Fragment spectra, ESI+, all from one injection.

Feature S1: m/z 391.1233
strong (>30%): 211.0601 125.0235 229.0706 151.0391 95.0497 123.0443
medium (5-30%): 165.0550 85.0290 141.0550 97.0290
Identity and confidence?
Ion C16H23O11+, likely [M+H]+ of C16H22O11; structure open. Confidence 0.97. CE 27.5.
Peak formulas, by exact mass: 85.0290 C4H5O2+; 95.0497 C6H7O+; 97.0290 C5H5O2+; 123.0443 C7H7O2+; 125.0235 C6H5O3+; 141.0550 C7H9O3+; 151.0391 C8H7O3+; 165.0550 C9H9O3+; 211.0601 C10H11O5+ loss of C6H12O6; 229.0706 C10H13O6+ loss of C6H10O5

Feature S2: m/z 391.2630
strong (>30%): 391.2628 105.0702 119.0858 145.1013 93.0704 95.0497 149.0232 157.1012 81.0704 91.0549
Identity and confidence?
Formula only (level 4): ion C27H35O2+; adduct uncertain. CE 27.5.
Peak formulas, by exact mass: 81.0704 C6H9+; 91.0549 C7H7+; 93.0704 C7H9+; 95.0497 C6H7O+; 105.0702 C8H9+; 119.0858 C9H11+; 145.1013 C11H13+; 157.1012 C12H13+; 391.2628 C27H35O2+ precursor

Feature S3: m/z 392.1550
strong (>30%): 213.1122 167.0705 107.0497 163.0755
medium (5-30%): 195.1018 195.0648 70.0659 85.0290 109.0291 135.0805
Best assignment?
Ion formula C16H26NO10+; adduct and structure open. Confidence 0.99. CE 27.5.
Peak formulas, by exact mass: 85.0290 C4H5O2+; 107.0497 C7H7O+; 109.0291 C6H5O2+; 135.0805 C9H11O+; 163.0755 C10H11O2+; 167.0705 C9H11O3+; 195.0648 C10H11O4+ loss of C6H15NO6; 195.1018 C11H15O3+ loss of C5H11NO7; 213.1122 C11H17O4+ loss of C5H9NO6

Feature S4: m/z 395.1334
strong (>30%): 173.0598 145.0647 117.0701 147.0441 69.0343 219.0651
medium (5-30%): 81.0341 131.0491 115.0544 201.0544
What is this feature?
Ion formula C19H23O9+; adduct and structure open. Confidence 0.99. CE 27.5.
Peak formulas, by exact mass: 69.0343 C4H5O+; 81.0341 C5H5O+; 115.0544 C9H7+; 117.0701 C9H9+; 131.0491 C9H7O+; 145.0647 C10H9O+; 147.0441 C9H7O2+; 173.0598 C11H9O2+; 201.0544 C12H9O3+ loss of C7H14O6; 219.0651 C12H11O4+ loss of C7H12O5

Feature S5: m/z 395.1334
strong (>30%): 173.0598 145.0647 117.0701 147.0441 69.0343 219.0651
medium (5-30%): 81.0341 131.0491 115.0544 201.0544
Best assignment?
Ion formula C19H23O9+; adduct and structure open. Confidence 0.99. CE 27.5.
Peak formulas, by exact mass: 69.0343 C4H5O+; 81.0341 C5H5O+; 115.0544 C9H7+; 117.0701 C9H9+; 131.0491 C9H7O+; 145.0647 C10H9O+; 147.0441 C9H7O2+; 173.0598 C11H9O2+; 201.0544 C12H9O3+ loss of C7H14O6; 219.0651 C12H11O4+ loss of C7H12O5

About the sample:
Study organism: Lonicera japonica
Mass spectrometer: Q Exactive
Data set: Reference metabolome of Lonicera japonica, several tissues, redundant spectra removed
